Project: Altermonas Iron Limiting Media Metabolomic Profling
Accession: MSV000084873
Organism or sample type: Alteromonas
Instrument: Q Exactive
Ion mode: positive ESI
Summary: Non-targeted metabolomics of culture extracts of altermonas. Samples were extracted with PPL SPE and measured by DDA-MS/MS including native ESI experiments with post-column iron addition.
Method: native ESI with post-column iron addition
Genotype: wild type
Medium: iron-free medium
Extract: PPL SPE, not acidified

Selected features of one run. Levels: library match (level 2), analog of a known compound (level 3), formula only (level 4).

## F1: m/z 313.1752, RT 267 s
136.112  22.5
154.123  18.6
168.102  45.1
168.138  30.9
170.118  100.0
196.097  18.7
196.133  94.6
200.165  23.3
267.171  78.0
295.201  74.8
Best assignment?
Likely formula C15H24N2O5 ([M+H]+, ion C15H25N2O5+). Class: Carboxylic acids and derivatives. Estimated probability 0.97.
Peak assignments: m/z 267.171 C14H23N2O3+ (loss of CH2O2); m/z 200.165 C11H22NO2+ (loss of C4H3NO3); m/z 196.133 C11H18NO2+ (loss of C4H7NO3); m/z 196.097 C10H14NO3+ (loss of C5H11NO2); m/z 170.118 C9H16NO2+ (loss of C6H9NO3); m/z 168.138 C10H18NO+ (loss of C5H7NO4); m/z 168.102 C9H14NO2+ (loss of C6H11NO3); m/z 154.123 C9H16NO+ (loss of C6H9NO4); m/z 136.112 C9H14N+ (loss of C6H11NO5)

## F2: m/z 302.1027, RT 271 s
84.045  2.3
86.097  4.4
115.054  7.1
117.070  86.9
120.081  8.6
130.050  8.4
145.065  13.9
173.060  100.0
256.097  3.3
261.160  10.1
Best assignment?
Composition C16H16NO5+; not identified further. Estimated probability 0.94.
Peak assignments: m/z 173.060 C11H9O2+ (loss of C5H7NO3); m/z 145.065 C10H9O+ (loss of C6H7NO4); m/z 130.050 C5H8NO3+ (loss of C11H8O2); m/z 120.081 C8H10N+ (loss of C8H6O5); m/z 117.070 C9H9+ (loss of C7H7NO5); m/z 115.054 C9H7+ (loss of C7H9NO5)

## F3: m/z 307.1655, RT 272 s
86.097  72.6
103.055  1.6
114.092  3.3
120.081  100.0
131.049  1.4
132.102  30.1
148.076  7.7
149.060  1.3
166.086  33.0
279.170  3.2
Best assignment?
Composition C16H23N2O4+; not identified further. Class: Carboxylic acids and derivatives. Estimated probability 1.00.
Peak assignments: m/z 166.086 C9H12NO2+ (loss of C7H11NO2); m/z 148.076 C9H10NO+ (loss of C7H13NO3); m/z 132.102 C6H14NO2+ (loss of C10H9NO2); m/z 120.081 C8H10N+ (loss of C8H13NO4); m/z 86.097 C5H12N+

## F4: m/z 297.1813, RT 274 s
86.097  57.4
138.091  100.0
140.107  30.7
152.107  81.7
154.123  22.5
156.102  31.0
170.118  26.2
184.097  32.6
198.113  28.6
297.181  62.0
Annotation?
Composition C15H25N2O4+; not identified further. Estimated probability 0.99.
Peak assignments: m/z 297.181 precursor; m/z 198.113 C10H16NO3+ (loss of C5H9NO); m/z 184.097 C9H14NO3+ (loss of C6H11NO); m/z 170.118 C9H16NO2+ (loss of C6H9NO2); m/z 156.102 C8H14NO2+ (loss of C7H11NO2); m/z 154.123 C9H16NO+ (loss of C6H9NO3); m/z 152.107 C9H14NO+ (loss of C6H11NO3); m/z 140.107 C8H14NO+ (loss of C7H11NO3); m/z 138.091 C8H12NO+ (loss of C7H13NO3); m/z 86.097 C5H12N+

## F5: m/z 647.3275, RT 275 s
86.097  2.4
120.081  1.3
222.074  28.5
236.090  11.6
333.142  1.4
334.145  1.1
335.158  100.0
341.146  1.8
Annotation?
Unassigned.

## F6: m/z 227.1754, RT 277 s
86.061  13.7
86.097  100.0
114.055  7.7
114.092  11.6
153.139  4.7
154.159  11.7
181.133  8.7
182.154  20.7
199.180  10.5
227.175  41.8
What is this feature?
Composition C12H23N2O2+; not identified further. Class: Carboxylic acids and derivatives. Estimated probability 1.00.
Peak assignments: m/z 227.175 precursor; m/z 199.180 C11H23N2O+ (loss of CO); m/z 182.154 C11H20NO+ (loss of CH3NO); m/z 181.133 C10H17N2O+ (loss of C2H6O); m/z 154.159 C10H20N+ (loss of C2H3NO2); m/z 153.139 C9H17N2+ (loss of C3H6O2); m/z 114.092 C6H12NO+ (loss of C6H11NO); m/z 114.055 C5H8NO2+ (loss of C7H15N); m/z 86.097 C5H12N+ (loss of C7H11NO2); m/z 86.061 C4H8NO+ (loss of C8H15NO)

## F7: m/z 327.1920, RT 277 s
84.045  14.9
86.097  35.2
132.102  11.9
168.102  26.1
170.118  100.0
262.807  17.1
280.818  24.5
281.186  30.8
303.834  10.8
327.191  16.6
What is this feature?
Likely formula C16H26N2O5 ([M+H]+, ion C16H27N2O5+). Class: Carboxylic acids and derivatives. Estimated probability 0.90.
Peak assignments: m/z 327.191 precursor; m/z 281.186 C15H25N2O3+ (loss of CH2O2); m/z 170.118 C9H16NO2+ (loss of C7H11NO3); m/z 168.102 C9H14NO2+ (loss of C7H13NO3); m/z 132.102 C6H14NO2+ (loss of C10H13NO3); m/z 86.097 C5H12N+; m/z 84.045 C4H6NO+

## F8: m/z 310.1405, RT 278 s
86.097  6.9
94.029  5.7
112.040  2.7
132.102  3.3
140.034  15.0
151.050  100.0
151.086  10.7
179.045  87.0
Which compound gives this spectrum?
Likely formula C14H19N3O5 ([M+H]+, ion C14H20N3O5+). Class: Carboxylic acids and derivatives. Estimated probability 0.99.
Peak assignments: m/z 179.045 C8H7N2O3+ (loss of C6H13NO2); m/z 151.086 C8H11N2O+ (loss of C6H9NO4); m/z 151.050 C7H7N2O2+ (loss of C7H13NO3); m/z 140.034 C6H6NO3+ (loss of C8H14N2O2); m/z 94.029 C5H4NO+; m/z 86.097 C5H12N+
Structure candidates for C14H19N3O5 [M+H]+, most likely first: CC(C)CC(NC(=O)CNC(=O)c1ncccc1O)C(=O)O (in silico), p=0.17; CC(C)CC(NC(=O)CNC(=O)c1cccc(=O)[nH]1)C(=O)O (in silico), p=0.03; none of these, p=0.80

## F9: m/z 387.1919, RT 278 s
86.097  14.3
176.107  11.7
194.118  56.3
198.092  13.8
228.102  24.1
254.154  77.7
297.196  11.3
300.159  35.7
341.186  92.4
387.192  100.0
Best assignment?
Likely formula C21H26N2O5 ([M+H]+, ion C21H27N2O5+). Class: Carboxylic acids and derivatives. Estimated probability 0.88.
Peak assignments: m/z 387.192 precursor; m/z 341.186 C20H25N2O3+ (loss of CH2O2); m/z 300.159 C18H22NO3+ (loss of C3H5NO2); m/z 297.196 C19H25N2O+ (loss of C2H2O4); m/z 254.154 C17H20NO+ (loss of C4H7NO4); m/z 228.102 C14H14NO2+ (loss of C7H13NO3); m/z 198.092 C13H12NO+ (loss of C8H15NO4); m/z 194.118 C11H16NO2+ (loss of C10H11NO3); m/z 176.107 C11H14NO+; m/z 86.097 C5H12N+

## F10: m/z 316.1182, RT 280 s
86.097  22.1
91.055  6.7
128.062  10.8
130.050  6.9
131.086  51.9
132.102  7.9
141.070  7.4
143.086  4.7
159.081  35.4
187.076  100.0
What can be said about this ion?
Composition C17H18NO5+; not identified further. Class: Carboxylic acids and derivatives. Estimated probability 0.99.
Peak assignments: m/z 187.076 C12H11O2+ (loss of C5H7NO3); m/z 159.081 C11H11O+ (loss of C6H7NO4); m/z 143.086 C11H11+ (loss of C6H7NO5); m/z 141.070 C11H9+ (loss of C6H9NO5); m/z 131.086 C10H11+ (loss of C7H7NO5); m/z 130.050 C5H8NO3+ (loss of C12H10O2); m/z 128.062 C10H8+•; m/z 91.055 C7H7+; m/z 86.097 C5H12N+

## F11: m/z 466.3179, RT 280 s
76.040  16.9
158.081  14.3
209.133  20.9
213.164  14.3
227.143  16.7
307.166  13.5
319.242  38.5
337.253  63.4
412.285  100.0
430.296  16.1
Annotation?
glycocholic acid, C26H43NO6, [M+H]+, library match (level 2). SMILES CC(CCC(=O)NCC(=O)O)C1CCC2C3C(O)CC4CC(O)CCC4(C)C3CC(O)C12C. (Lipids and lipid-like molecules / Steroids and steroid derivatives).
Peak assignments: m/z 430.296 C26H40NO4+ (loss of 2 H2O); m/z 412.285 C26H38NO3+ (loss of 3 H2O); m/z 337.253 C24H33O+ (loss of C2H11NO5); m/z 319.242 C24H31+ (loss of C2H13NO6); m/z 227.143 C16H19O+; m/z 213.164 C16H21+; m/z 209.133 C16H17+; m/z 158.081 C7H12NO3+ from *C(C)CCC(=O)NCC(=O)O; m/z 76.040 C2H6NO2+

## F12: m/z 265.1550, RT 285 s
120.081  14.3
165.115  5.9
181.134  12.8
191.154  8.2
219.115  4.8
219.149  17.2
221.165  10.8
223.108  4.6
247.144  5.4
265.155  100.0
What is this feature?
Composition C14H21N2O3+; not identified further. Estimated probability 0.99.
Peak assignments: m/z 265.155 precursor; m/z 247.144 C14H19N2O2+ (loss of H2O); m/z 223.108 C11H15N2O3+ (loss of C3H6); m/z 221.165 C13H21N2O+ (loss of CO2); m/z 219.149 C13H19N2O+ (loss of CH2O2); m/z 191.154 C12H19N2+ (loss of C2H2O3); m/z 181.134 C10H17N2O+ (loss of C4H4O2); m/z 165.115 C10H15NO+•; m/z 120.081 C8H10N+ (loss of C6H11NO3)

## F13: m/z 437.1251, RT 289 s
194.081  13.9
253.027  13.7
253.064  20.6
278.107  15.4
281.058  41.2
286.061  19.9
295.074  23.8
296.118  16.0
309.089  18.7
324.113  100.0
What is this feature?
Unassigned.

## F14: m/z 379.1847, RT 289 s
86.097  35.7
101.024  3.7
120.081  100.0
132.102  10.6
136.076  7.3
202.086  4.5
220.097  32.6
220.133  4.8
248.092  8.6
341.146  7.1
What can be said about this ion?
Likely formula C19H26N2O6 ([M+H]+, ion C19H27N2O6+). Class: Carboxylic acids and derivatives. Estimated probability 0.93.
Peak assignments: m/z 248.092 C13H14NO4+ (loss of C6H13NO2); m/z 220.133 C13H18NO2+ (loss of C6H9NO4); m/z 220.097 C12H14NO3+ (loss of C7H13NO3); m/z 202.086 C12H12NO2+ (loss of C7H15NO4); m/z 136.076 C8H10NO+; m/z 132.102 C6H14NO2+; m/z 120.081 C8H10N+; m/z 86.097 C5H12N+

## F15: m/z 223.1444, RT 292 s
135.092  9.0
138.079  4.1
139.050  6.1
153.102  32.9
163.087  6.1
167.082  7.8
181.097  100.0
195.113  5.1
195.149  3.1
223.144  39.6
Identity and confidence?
Composition C12H19N2O2+; not identified further. Estimated probability 0.99.
Peak assignments: m/z 223.144 precursor; m/z 195.113 C10H15N2O2+ (loss of C2H4); m/z 181.097 C9H13N2O2+ (loss of C3H6); m/z 167.082 C8H11N2O2+ (loss of C4H8); m/z 163.087 C9H11N2O+ (loss of C3H8O); m/z 153.102 C8H13N2O+ (loss of C4H6O); m/z 139.050 C6H7N2O2+ (loss of C6H12); m/z 135.092 C8H11N2+ (loss of C4H8O2)

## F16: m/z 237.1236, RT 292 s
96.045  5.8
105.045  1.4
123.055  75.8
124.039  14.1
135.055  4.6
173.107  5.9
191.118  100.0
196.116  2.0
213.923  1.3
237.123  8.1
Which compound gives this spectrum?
Composition C12H17N2O3+; not identified further. Class: Carboxylic acids and derivatives. Estimated probability 1.00.
Peak assignments: m/z 237.123 precursor; m/z 191.118 C11H15N2O+ (loss of CH2O2); m/z 173.107 C11H13N2+ (loss of CH2O2 + H2O); m/z 135.055 C7H7N2O+ (loss of C5H10O2); m/z 124.039 C6H6NO2+ (loss of C6H11NO); m/z 123.055 C6H7N2O+ (loss of C6H10O2); m/z 96.045 C5H6NO+ (loss of C7H11NO2)

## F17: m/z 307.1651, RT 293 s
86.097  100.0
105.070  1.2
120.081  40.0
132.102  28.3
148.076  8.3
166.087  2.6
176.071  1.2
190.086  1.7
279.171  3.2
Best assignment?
Likely formula C16H22N2O4 ([M+H]+, ion C16H23N2O4+). Class: Carboxylic acids and derivatives. Estimated probability 0.99.
Peak assignments: m/z 148.076 C9H10NO+ (loss of C7H13NO3); m/z 132.102 C6H14NO2+ (loss of C10H9NO2); m/z 120.081 C8H10N+ (loss of C8H13NO4); m/z 86.097 C5H12N+
Structure candidates for C16H22N2O4 [M+H]+, most likely first: CC(C)CC(NC(=O)C(Cc1ccccc1)NC=O)C(=O)O (in silico), p=0.13; none of these, p=0.87

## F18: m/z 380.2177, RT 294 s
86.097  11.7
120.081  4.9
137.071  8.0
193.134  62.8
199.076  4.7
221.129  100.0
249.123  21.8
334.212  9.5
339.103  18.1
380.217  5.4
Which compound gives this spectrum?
Composition C19H30N3O5+; not identified further. Class: Carboxylic acids and derivatives. Estimated probability 0.94.
Peak assignments: m/z 380.217 precursor; m/z 334.212 C18H28N3O3+ (loss of CH2O2); m/z 249.123 C13H17N2O3+ (loss of C6H13NO2); m/z 221.129 C12H17N2O2+ (loss of C7H13NO3); m/z 199.076 C13H11O2+ (loss of C6H19N3O3); m/z 193.134 C11H17N2O+ (loss of C8H13NO4); m/z 137.071 C7H9N2O+; m/z 120.081 C8H10N+; m/z 86.097 C5H12N+

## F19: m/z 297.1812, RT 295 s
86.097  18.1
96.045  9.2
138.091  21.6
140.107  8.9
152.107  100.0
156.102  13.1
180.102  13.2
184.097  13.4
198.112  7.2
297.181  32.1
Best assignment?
Composition C15H25N2O4+; not identified further. Estimated probability 0.99.
Peak assignments: m/z 297.181 precursor; m/z 198.112 C10H16NO3+ (loss of C5H9NO); m/z 184.097 C9H14NO3+ (loss of C6H11NO); m/z 180.102 C10H14NO2+ (loss of C5H11NO2); m/z 156.102 C8H14NO2+ (loss of C7H11NO2); m/z 152.107 C9H14NO+ (loss of C6H11NO3); m/z 140.107 C8H14NO+ (loss of C7H11NO3); m/z 138.091 C8H12NO+ (loss of C7H13NO3); m/z 96.045 C5H6NO+; m/z 86.097 C5H12N+

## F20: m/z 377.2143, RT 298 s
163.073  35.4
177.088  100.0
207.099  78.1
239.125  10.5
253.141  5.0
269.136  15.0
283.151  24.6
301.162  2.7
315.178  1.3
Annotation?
[M+H]+ of C14H28N6O6; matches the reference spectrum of COCN(CO)c1nc(N(COC)COC)nc(N(COC)COC)n1.
Peak assignments: m/z 301.162 C11H21N6O4+ (loss of C3H8O2); m/z 283.151 C11H19N6O3+ (loss of C3H10O3); m/z 253.141 C9H21N2O6+ (loss of C5H8N4); m/z 239.125 C8H19N2O6+ (loss of C6H10N4); m/z 207.099 C8H11N6O+ (loss of C6H18O5); m/z 177.088 C7H9N6+; m/z 163.073 C6H7N6+

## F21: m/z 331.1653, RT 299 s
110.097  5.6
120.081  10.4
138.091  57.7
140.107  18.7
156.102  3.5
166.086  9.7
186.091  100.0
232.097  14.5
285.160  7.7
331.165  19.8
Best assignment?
Composition C18H23N2O4+; not identified further. Class: Carboxylic acids and derivatives. Estimated probability 1.00.
Peak assignments: m/z 331.165 precursor; m/z 285.160 C17H21N2O2+ (loss of CH2O2); m/z 232.097 C13H14NO3+ (loss of C5H9NO); m/z 186.091 C12H12NO+ (loss of C6H11NO3); m/z 166.086 C9H12NO2+ (loss of C9H11NO2); m/z 140.107 C8H14NO+ (loss of C10H9NO3); m/z 138.091 C8H12NO+ (loss of C10H11NO3); m/z 120.081 C8H10N+; m/z 110.097 C7H12N+

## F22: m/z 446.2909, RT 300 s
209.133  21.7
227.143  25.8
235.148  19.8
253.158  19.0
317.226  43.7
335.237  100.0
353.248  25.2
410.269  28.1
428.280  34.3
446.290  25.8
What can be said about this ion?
Level 3: related to the [M+H-H2O]+ ion of glycocholic acid, CC(CCC(=O)NCC(=O)O)C1CCC2C3C(O)CC4CC(O)CCC4(C)C3CC(O)C12C, with -H2 (-2.0157 Da). (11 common, 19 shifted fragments) That gives C26H40NO5+. The link is tentative.
Peak assignments: m/z 446.290 precursor; m/z 428.280 C26H38NO4+ (loss of H2O); m/z 410.269 C26H36NO3+ (loss of 2 H2O); m/z 353.248 C24H33O2+ (loss of C2H7NO3); m/z 335.237 C24H31O+ (loss of C2H9NO4); m/z 317.226 C24H29+ (loss of C2H11NO5); m/z 253.158 C18H21O+ (loss of C8H19NO4); m/z 235.148 C18H19+; m/z 227.143 C16H19O+; m/z 209.133 C16H17+

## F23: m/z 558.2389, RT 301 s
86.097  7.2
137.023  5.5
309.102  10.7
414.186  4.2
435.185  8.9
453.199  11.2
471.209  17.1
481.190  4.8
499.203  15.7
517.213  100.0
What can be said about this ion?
No annotation.

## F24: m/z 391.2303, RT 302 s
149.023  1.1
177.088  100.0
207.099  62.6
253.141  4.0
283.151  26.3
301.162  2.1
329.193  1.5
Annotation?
Putatively Hexa(methoxymethyl)melamine (C15H30N6O6, [M+H]+): COCN(COC)c1nc(N(COC)COC)nc(N(COC)COC)n1. Belongs to Organic nitrogen compounds > Organonitrogen compounds.
Peak assignments: m/z 329.193 C13H25N6O4+ (loss of C2H6O2); m/z 301.162 C11H21N6O4+ (loss of C4H10O2); m/z 253.141 C9H21N2O6+ (loss of C6H10N4); m/z 207.099 C8H11N6O+ (loss of C7H20O5); m/z 177.088 C7H9N6+

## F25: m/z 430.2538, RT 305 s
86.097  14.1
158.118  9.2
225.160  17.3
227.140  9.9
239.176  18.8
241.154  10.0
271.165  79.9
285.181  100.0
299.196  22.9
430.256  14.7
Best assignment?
Likely formula C20H35N3O7 ([M+H]+, ion C20H36N3O7+). Class: Carboxylic acids and derivatives. Estimated probability 0.96.
Peak assignments: m/z 430.256 precursor; m/z 299.196 C15H27N2O4+ (loss of C5H9NO3); m/z 285.181 C14H25N2O4+ (loss of C6H11NO3); m/z 271.165 C13H23N2O4+ (loss of C7H13NO3); m/z 241.154 C12H21N2O3+ (loss of C8H15NO4); m/z 239.176 C13H23N2O2+ (loss of C7H13NO5); m/z 227.140 C11H19N2O3+; m/z 225.160 C12H21N2O2+; m/z 158.118 C8H16NO2+; m/z 86.097 C5H12N+

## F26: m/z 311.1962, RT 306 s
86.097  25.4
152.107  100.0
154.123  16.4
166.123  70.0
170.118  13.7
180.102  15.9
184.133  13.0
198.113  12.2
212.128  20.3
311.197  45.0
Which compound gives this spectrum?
Likely formula C16H26N2O4 ([M+H]+, ion C16H27N2O4+). Class: Carboxylic acids and derivatives. Estimated probability 0.77.
Peak assignments: m/z 311.197 precursor; m/z 212.128 C11H18NO3+ (loss of C5H9NO); m/z 198.113 C10H16NO3+ (loss of C6H11NO); m/z 184.133 C10H18NO2+ (loss of C6H9NO2); m/z 180.102 C10H14NO2+ (loss of C6H13NO2); m/z 170.118 C9H16NO2+ (loss of C7H11NO2); m/z 166.123 C10H16NO+ (loss of C6H11NO3); m/z 154.123 C9H16NO+ (loss of C7H11NO3); m/z 152.107 C9H14NO+ (loss of C7H13NO3); m/z 86.097 C5H12N+

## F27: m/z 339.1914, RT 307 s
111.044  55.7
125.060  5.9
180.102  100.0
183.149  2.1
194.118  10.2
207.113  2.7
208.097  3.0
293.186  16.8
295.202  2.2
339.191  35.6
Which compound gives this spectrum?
Likely formula C17H26N2O5 ([M+H]+, ion C17H27N2O5+). Class: Carboxylic acids and derivatives. Estimated probability 0.90.
Peak assignments: m/z 339.191 precursor; m/z 293.186 C16H25N2O3+ (loss of CH2O2); m/z 194.118 C11H16NO2+ (loss of C6H11NO3); m/z 180.102 C10H14NO2+ (loss of C7H13NO3); m/z 125.060 C7H9O2+; m/z 111.044 C6H7O2+

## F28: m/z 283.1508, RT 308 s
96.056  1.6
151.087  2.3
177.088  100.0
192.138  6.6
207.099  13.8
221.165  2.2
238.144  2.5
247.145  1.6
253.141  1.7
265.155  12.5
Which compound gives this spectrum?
No annotation.

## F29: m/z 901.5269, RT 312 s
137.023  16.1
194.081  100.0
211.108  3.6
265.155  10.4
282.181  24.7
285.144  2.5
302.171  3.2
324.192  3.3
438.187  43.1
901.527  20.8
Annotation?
Not annotated.

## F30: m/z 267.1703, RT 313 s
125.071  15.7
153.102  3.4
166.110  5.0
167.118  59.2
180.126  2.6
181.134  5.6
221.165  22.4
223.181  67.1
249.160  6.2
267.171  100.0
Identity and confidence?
Composition C14H23N2O3+; not identified further. Class: Diazines. Estimated probability 0.99.
Peak assignments: m/z 267.171 precursor; m/z 249.160 C14H21N2O2+ (loss of H2O); m/z 223.181 C13H23N2O+ (loss of CO2); m/z 221.165 C13H21N2O+ (loss of CH2O2); m/z 181.134 C10H17N2O+ (loss of C4H6O2); m/z 167.118 C9H15N2O+ (loss of C5H8O2); m/z 153.102 C8H13N2O+ (loss of C6H10O2); m/z 125.071 C6H9N2O+ (loss of C8H14O2)

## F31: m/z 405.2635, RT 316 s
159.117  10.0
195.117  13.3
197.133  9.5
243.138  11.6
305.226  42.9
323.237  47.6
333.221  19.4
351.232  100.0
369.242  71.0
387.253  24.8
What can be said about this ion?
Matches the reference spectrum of 3a-7,12-diketo-cholanic-acid. Formula C24H36O5, ion [M+H]+, structure CC(CCC(=O)O)C1CCC2C3C(=O)CC4CC(O)CCC4(C)C3CC(=O)C12C. (Lipids and lipid-like molecules / Steroids and steroid derivatives).
Peak assignments: m/z 387.253 C24H35O4+ (loss of H2O); m/z 369.242 C24H33O3+ (loss of 2 H2O); m/z 351.232 C24H31O2+ (loss of 3 H2O); m/z 333.221 C24H29O+ (loss of H8O4); m/z 323.237 C23H31O+ (loss of CH6O4); m/z 305.226 C23H29+ (loss of CH8O5); m/z 243.138 C16H19O2+ (loss of C8H18O3); m/z 197.133 C15H17+; m/z 195.117 C15H15+; m/z 159.117 C12H15+

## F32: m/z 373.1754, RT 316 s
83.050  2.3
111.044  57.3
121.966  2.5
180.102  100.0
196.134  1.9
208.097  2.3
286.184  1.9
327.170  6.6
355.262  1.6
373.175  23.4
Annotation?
Likely formula C20H24N2O5 ([M+H]+, ion C20H25N2O5+). Class: Carboxylic acids and derivatives. Estimated probability 0.96.
Peak assignments: m/z 373.175 precursor; m/z 327.170 C19H23N2O3+ (loss of CH2O2); m/z 180.102 C10H14NO2+ (loss of C10H11NO3); m/z 111.044 C6H7O2+
Structure candidates for C20H24N2O5 [M+H]+, most likely first: O=C(O)C(Cc1ccccc1)NC(=O)C1CCCN1Cc1ccc(CO)o1 (in silico), p=0.22; none of these, p=0.78

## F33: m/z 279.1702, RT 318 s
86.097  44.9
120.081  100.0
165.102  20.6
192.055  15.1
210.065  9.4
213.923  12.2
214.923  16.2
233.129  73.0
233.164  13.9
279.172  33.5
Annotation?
Composition C15H23N2O3+; not identified further. Class: Carboxylic acids and derivatives. Estimated probability 1.00.
Peak assignments: m/z 279.172 precursor; m/z 233.129 C13H17N2O2+ (loss of C2H6O); m/z 165.102 C9H13N2O+ (loss of C6H10O2); m/z 120.081 C8H10N+ (loss of C7H13NO3); m/z 86.097 C5H12N+ (loss of C10H11NO3)

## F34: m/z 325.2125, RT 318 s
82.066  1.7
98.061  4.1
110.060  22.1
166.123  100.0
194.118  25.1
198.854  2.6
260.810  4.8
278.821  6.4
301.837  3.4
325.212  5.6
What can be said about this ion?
Likely formula C17H28N2O4 ([M+H]+, ion C17H29N2O4+). Class: Carboxylic acids and derivatives. Estimated probability 0.95.
Peak assignments: m/z 325.212 precursor; m/z 194.118 C11H16NO2+ (loss of C6H13NO2); m/z 166.123 C10H16NO+ (loss of C7H13NO3); m/z 110.060 C6H8NO+; m/z 98.061 C5H8NO+

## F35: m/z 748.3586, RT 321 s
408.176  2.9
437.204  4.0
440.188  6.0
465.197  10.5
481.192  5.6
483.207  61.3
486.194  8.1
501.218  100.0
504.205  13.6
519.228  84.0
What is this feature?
No annotation.

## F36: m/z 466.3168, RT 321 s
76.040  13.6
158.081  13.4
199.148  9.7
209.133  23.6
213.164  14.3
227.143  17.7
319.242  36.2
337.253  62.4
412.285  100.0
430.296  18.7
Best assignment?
Neutral formula C26H43NO6 ([M+H]+); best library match glycocholic acid, SMILES C1C2C(C(O)CC3CC(O)CCC32C)C2CCC(C(C)CCC(=O)NCC(=O)O)C2(C)C1O. (Lipids and lipid-like molecules > Steroids and steroid derivatives).
Peak assignments: m/z 430.296 C26H40NO4+ (loss of 2 H2O); m/z 412.285 C26H38NO3+ (loss of 3 H2O); m/z 337.253 C24H33O+ (loss of C2H11NO5); m/z 319.242 C24H31+ (loss of C2H13NO6); m/z 227.143 C16H19O+; m/z 213.164 C16H21+; m/z 209.133 C16H17+; m/z 199.148 C15H19+; m/z 158.081 C7H12NO3+ from *C(C)CCC(=O)NCC(=O)O; m/z 76.040 C2H6NO2+

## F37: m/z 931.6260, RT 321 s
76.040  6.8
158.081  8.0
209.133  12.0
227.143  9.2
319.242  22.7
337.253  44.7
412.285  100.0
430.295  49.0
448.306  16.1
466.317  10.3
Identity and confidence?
Composition C52H87N2O12+; not identified further. Class: Steroids and steroid derivatives. Estimated probability 1.00.
Peak assignments: m/z 466.317 C26H44NO6+; m/z 448.306 C26H42NO5+; m/z 430.295 C26H40NO4+; m/z 412.285 C26H38NO3+; m/z 337.253 C24H33O+; m/z 319.242 C24H31+; m/z 227.143 C16H19O+; m/z 209.133 C16H17+; m/z 158.081 C7H12NO3+; m/z 76.040 C2H6NO2+
Structure candidates for C26H43NO6 [2M+H]+, most likely first: glycocholic acid, CC(CCC(=O)NCC(=O)O)C1CCC2C3C(O)CC4CC(O)CCC4(C)C3CC(O)C12C, p=0.30; CC(CCC(=O)NCC(=O)O)C1CCC2C3(O)CCC4CC(O)CCC4(C)C3CC(O)C12C, p=0.08; glycohyocholic acid, CC(CCC(=O)NCC(=O)O)C1CCC2C3C(O)C(O)C4CC(O)CCC4(C)C3CCC12C, p=0.05; none of these, p=0.57

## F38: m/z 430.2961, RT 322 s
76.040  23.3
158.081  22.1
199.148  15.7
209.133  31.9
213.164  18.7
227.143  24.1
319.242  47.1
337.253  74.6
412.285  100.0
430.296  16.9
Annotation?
Composition C26H40NO4+; not identified further. Class: Steroids and steroid derivatives. Estimated probability 1.00.
Peak assignments: m/z 430.296 precursor; m/z 412.285 C26H38NO3+ (loss of H2O); m/z 337.253 C24H33O+ (loss of C2H7NO3); m/z 319.242 C24H31+ (loss of C2H9NO4); m/z 227.143 C16H19O+; m/z 213.164 C16H21+; m/z 209.133 C16H17+; m/z 199.148 C15H19+; m/z 158.081 C7H12NO3+; m/z 76.040 C2H6NO2+
